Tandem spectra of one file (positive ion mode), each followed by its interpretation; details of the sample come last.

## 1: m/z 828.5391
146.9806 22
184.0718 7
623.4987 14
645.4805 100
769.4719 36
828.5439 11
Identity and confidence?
C46H80NNaO8P+; most likely C46H80NO8P as [M+Na]+. No structure assigned. Likely class: Glycerophospholipids. RT 3075 s.
Assigned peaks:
- 146.9806 C2H5NaO4P+
- 769.4719 C43H71NaO8P+
- 828.5439 C46H80NNaO8P+ precursor

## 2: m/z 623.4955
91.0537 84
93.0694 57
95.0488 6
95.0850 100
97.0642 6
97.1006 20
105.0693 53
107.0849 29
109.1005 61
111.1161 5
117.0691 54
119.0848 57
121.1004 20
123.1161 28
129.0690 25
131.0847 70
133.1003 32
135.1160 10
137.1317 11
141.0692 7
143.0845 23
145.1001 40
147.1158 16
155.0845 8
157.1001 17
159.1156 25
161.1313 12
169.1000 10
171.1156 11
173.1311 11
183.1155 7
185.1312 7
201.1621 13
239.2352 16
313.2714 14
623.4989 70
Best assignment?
Ion formula C41H67O4+; adduct and structure open. RT 3139 s.
Assigned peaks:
- 91.0537 C7H7+
- 93.0694 C7H9+
- 95.0488 C6H7O+
- 95.0850 C7H11+
- 97.0642 C6H9O+
- 97.1006 C7H13+
- 105.0693 C8H9+
- 107.0849 C8H11+
- 109.1005 C8H13+
- 111.1161 C8H15+
- 117.0691 C9H9+
- 119.0848 C9H11+
- 121.1004 C9H13+
- 123.1161 C9H15+
- 129.0690 C10H9+
- 131.0847 C10H11+
- 133.1003 C10H13+
- 135.1160 C10H15+
- 137.1317 C10H17+
- 141.0692 C11H9+
- 143.0845 C11H11+
- 145.1001 C11H13+
- 147.1158 C11H15+
- 155.0845 C12H11+
- 157.1001 C12H13+
- 159.1156 C12H15+
- 161.1313 C12H17+
- 169.1000 C13H13+
- 171.1156 C13H15+
- 173.1311 C13H17+
- 183.1155 C14H15+
- 185.1312 C14H17+
- 201.1621 C15H21+
- 239.2352 C16H31O+
- 313.2714 C19H37O3+
- 623.4989 C41H67O4+ precursor

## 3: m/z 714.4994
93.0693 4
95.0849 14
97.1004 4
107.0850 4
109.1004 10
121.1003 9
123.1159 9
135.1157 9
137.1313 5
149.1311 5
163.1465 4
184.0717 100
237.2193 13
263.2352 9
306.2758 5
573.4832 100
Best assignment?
Ion formula C39H73NO8P+; adduct and structure open. RT 2981 s.
Assigned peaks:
- 93.0693 C7H9+
- 95.0849 C7H11+
- 97.1004 C7H13+
- 107.0850 C8H11+
- 109.1004 C8H13+
- 121.1003 C9H13+
- 123.1159 C9H15+
- 135.1157 C10H15+
- 137.1313 C10H17+
- 149.1311 C11H17+
- 163.1465 C12H19+
- 184.0717 C5H15NO4P+
- 237.2193 C16H29O+
- 263.2352 C18H31O+
- 573.4832 C37H65O4+

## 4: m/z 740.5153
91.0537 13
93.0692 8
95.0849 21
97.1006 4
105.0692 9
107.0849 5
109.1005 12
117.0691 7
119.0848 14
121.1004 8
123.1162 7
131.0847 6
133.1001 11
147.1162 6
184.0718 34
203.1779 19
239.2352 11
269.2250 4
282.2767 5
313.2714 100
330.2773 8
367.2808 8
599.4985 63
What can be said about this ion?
Ion formula C41H75NO8P+; adduct and structure open. RT 3173 s.
Assigned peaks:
- 91.0537 C7H7+
- 93.0692 C7H9+
- 95.0849 C7H11+
- 97.1006 C7H13+
- 105.0692 C8H9+
- 107.0849 C8H11+
- 109.1005 C8H13+
- 117.0691 C9H9+
- 119.0848 C9H11+
- 121.1004 C9H13+
- 123.1162 C9H15+
- 131.0847 C10H11+
- 133.1001 C10H13+
- 147.1162 C11H15+
- 184.0718 C5H15NO4P+
- 203.1779 C15H23+
- 239.2352 C16H31O+
- 269.2250 C20H29+
- 282.2767 C18H36NO+
- 313.2714 C19H37O3+
- 330.2773 C22H36NO+
- 367.2808 C22H39O4+
- 599.4985 C39H67O4+

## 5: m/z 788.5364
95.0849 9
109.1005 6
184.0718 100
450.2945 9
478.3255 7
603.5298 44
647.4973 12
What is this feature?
[M+H]+ of PS 36:2, C42H78NO10P (rule-based lipid annotation). RT 3048 s.
Assigned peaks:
- 95.0849 C7H11+
- 109.1005 C8H13+
- 450.2945 C22H45NO6P+
- 478.3255 C24H49NO6P+
- 603.5298 C39H71O4+
- 647.4973 C36H72O7P+

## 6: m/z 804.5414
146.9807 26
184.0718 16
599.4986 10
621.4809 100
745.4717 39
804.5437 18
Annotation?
C44H80NNaO8P+; most likely C44H80NO8P as [M+Na]+. No structure assigned. RT 3120 s.
Assigned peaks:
- 146.9807 C2H5NaO4P+
- 745.4717 C41H71NaO8P+
- 804.5437 C44H80NNaO8P+ precursor

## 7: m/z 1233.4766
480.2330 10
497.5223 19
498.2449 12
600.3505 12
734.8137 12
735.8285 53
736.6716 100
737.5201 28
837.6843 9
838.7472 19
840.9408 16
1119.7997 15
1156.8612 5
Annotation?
Unknown. RT 3265 s.

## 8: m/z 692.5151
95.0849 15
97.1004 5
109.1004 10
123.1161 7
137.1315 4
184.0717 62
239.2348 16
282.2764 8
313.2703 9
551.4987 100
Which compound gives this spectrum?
Ion formula C37H75NO8P+; adduct and structure open. RT 3317 s.
Assigned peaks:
- 95.0849 C7H11+
- 97.1004 C7H13+
- 109.1004 C8H13+
- 123.1161 C9H15+
- 137.1315 C10H17+
- 184.0717 C5H15NO4P+
- 239.2348 C16H31O+
- 282.2764 C18H36NO+
- 551.4987 C35H67O4+

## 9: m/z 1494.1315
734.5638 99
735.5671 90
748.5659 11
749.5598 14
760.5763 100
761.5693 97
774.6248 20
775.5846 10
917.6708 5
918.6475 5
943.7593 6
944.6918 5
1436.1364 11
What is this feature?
Unknown. RT 3316 s.

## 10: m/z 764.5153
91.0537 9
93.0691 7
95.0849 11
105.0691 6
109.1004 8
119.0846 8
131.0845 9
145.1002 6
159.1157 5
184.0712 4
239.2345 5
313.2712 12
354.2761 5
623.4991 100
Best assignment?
phosphatidylethanolamine; PE 38:6; C43H74NO8P; [M+H]+. RT 3140 s.
Assigned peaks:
- 91.0537 C7H7+
- 93.0691 C7H9+
- 95.0849 C7H11+
- 105.0691 C8H9+
- 109.1004 C8H13+
- 119.0846 C9H11+
- 131.0845 C10H11+
- 145.1002 C11H13+
- 159.1157 C12H15+
- 239.2345 C16H31O+
- 313.2712 C19H37O3+
- 354.2761 C24H36NO+
- 623.4991 C41H67O4+

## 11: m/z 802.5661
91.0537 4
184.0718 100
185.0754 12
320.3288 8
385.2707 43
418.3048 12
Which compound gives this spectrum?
Ion formula C47H81NO7P+; adduct and structure open. RT 3454 s.
Assigned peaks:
- 91.0537 C7H7+
- 184.0718 C5H15NO4P+
- 320.3288 C22H42N+
- 385.2707 C25H37O3+
- 418.3048 C22H45NO4P+

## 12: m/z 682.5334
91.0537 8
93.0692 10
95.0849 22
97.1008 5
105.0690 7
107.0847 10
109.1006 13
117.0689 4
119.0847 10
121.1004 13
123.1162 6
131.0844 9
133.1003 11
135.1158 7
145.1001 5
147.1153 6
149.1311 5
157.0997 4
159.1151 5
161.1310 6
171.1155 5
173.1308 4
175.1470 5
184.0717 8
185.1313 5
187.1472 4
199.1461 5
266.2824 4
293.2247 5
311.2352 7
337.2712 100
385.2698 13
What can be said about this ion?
Best ion formula, uncertain: C43H72NO5+. RT 3359 s.
Assigned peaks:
- 91.0537 C7H7+
- 93.0692 C7H9+
- 95.0849 C7H11+
- 97.1008 C7H13+
- 105.0690 C8H9+
- 107.0847 C8H11+
- 109.1006 C8H13+
- 117.0689 C9H9+
- 119.0847 C9H11+
- 121.1004 C9H13+
- 123.1162 C9H15+
- 131.0844 C10H11+
- 133.1003 C10H13+
- 135.1158 C10H15+
- 145.1001 C11H13+
- 147.1153 C11H15+
- 149.1311 C11H17+
- 157.0997 C12H13+
- 159.1151 C12H15+
- 161.1310 C12H17+
- 171.1155 C13H15+
- 173.1308 C13H17+
- 175.1470 C13H19+
- 185.1313 C14H17+
- 187.1472 C14H19+
- 199.1461 C15H19+
- 266.2824 C18H36N+
- 293.2247 C22H29+
- 311.2352 C22H31O+
- 337.2712 C21H37O3+
- 385.2698 C25H37O3+

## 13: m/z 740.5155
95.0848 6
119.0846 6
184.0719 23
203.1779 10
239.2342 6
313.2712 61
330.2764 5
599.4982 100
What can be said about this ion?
Ion formula C41H75NO8P+; adduct and structure open. RT 3234 s.
Assigned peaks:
- 95.0848 C7H11+
- 119.0846 C9H11+
- 184.0719 C5H15NO4P+
- 203.1779 C15H23+
- 313.2712 C19H37O3+
- 330.2764 C22H36NO+
- 599.4982 C39H67O4+

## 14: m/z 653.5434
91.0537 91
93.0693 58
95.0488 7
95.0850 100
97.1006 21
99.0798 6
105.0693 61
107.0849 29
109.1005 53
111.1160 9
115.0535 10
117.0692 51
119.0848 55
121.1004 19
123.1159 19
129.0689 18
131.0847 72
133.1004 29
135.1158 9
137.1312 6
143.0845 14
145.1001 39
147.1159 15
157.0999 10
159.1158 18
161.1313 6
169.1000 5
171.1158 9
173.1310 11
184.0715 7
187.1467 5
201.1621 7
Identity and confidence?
Ion formula C43H73O4+; adduct and structure open. RT 2973 s.
Assigned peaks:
- 91.0537 C7H7+
- 93.0693 C7H9+
- 95.0488 C6H7O+
- 95.0850 C7H11+
- 97.1006 C7H13+
- 99.0798 C6H11O+
- 105.0693 C8H9+
- 107.0849 C8H11+
- 109.1005 C8H13+
- 111.1160 C8H15+
- 115.0535 C9H7+
- 117.0692 C9H9+
- 119.0848 C9H11+
- 121.1004 C9H13+
- 123.1159 C9H15+
- 129.0689 C10H9+
- 131.0847 C10H11+
- 133.1004 C10H13+
- 135.1158 C10H15+
- 137.1312 C10H17+
- 143.0845 C11H11+
- 145.1001 C11H13+
- 147.1159 C11H15+
- 157.0999 C12H13+
- 159.1158 C12H15+
- 161.1313 C12H17+
- 169.1000 C13H13+
- 171.1158 C13H15+
- 173.1310 C13H17+
- 187.1467 C14H19+
- 201.1621 C15H21+

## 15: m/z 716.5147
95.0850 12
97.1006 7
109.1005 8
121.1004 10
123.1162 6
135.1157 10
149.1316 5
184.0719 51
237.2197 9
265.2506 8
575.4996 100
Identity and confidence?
Ion formula C39H75NO8P+; adduct and structure open. RT 3171 s.
Assigned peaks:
- 95.0850 C7H11+
- 97.1006 C7H13+
- 109.1005 C8H13+
- 121.1004 C9H13+
- 123.1162 C9H15+
- 135.1157 C10H15+
- 149.1316 C11H17+
- 184.0719 C5H15NO4P+
- 237.2197 C16H29O+
- 265.2506 C18H33O+
- 575.4996 C37H67O4+

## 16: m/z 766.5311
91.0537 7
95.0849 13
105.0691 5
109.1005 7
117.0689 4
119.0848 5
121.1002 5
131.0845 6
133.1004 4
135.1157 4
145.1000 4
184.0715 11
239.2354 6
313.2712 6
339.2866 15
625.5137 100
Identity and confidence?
Ion formula C43H77NO8P+; adduct and structure open. RT 3208 s.
Assigned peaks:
- 91.0537 C7H7+
- 95.0849 C7H11+
- 105.0691 C8H9+
- 109.1005 C8H13+
- 117.0689 C9H9+
- 119.0848 C9H11+
- 121.1002 C9H13+
- 131.0845 C10H11+
- 133.1004 C10H13+
- 135.1157 C10H15+
- 145.1000 C11H13+
- 184.0715 C5H15NO4P+
- 239.2354 C16H31O+
- 313.2712 C19H37O3+
- 339.2866 C21H39O3+
- 625.5137 C41H69O4+

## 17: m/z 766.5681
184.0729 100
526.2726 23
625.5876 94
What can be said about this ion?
Level 3: PC O-36:5 | C44H80NO7P | [M+H]+. RT 3265 s.
Assigned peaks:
- 184.0729 C5H15NO4P+
- 625.5876 C43H77O2+

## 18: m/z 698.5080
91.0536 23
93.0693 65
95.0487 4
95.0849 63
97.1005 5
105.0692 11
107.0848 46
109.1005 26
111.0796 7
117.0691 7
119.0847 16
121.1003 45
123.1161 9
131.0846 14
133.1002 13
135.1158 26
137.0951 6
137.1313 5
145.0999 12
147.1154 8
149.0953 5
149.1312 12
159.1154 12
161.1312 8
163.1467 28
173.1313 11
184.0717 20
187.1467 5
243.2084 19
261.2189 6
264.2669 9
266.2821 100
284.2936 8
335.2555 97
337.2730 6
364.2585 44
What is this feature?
Ion formula C39H73NO7P+; adduct and structure open. RT 3229 s.
Assigned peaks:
- 91.0536 C7H7+
- 93.0693 C7H9+
- 95.0487 C6H7O+
- 95.0849 C7H11+
- 97.1005 C7H13+
- 105.0692 C8H9+
- 107.0848 C8H11+
- 109.1005 C8H13+
- 111.0796 C7H11O+
- 117.0691 C9H9+
- 119.0847 C9H11+
- 121.1003 C9H13+
- 123.1161 C9H15+
- 131.0846 C10H11+
- 133.1002 C10H13+
- 135.1158 C10H15+
- 137.0951 C9H13O+
- 137.1313 C10H17+
- 145.0999 C11H13+
- 147.1154 C11H15+
- 149.0953 C10H13O+
- 149.1312 C11H17+
- 159.1154 C12H15+
- 161.1312 C12H17+
- 163.1467 C12H19+
- 173.1313 C13H17+
- 184.0717 C5H15NO4P+
- 187.1467 C14H19+
- 243.2084 C18H27+
- 261.2189 C18H29O+
- 264.2669 C18H34N+
- 266.2821 C18H36N+
- 284.2936 C18H38NO+
- 335.2555 C21H35O3+
- 364.2585 C18H39NO4P+

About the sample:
Sample origin: Mus musculus
Preparation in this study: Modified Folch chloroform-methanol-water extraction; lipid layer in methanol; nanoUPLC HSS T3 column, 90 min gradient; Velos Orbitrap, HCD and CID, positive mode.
Sample metadata: material: lung; strain: C57BL/6J; method: LC-MS/MS lipidomics, HSS T3 column, Velos Orbitrap, positive mode
Title: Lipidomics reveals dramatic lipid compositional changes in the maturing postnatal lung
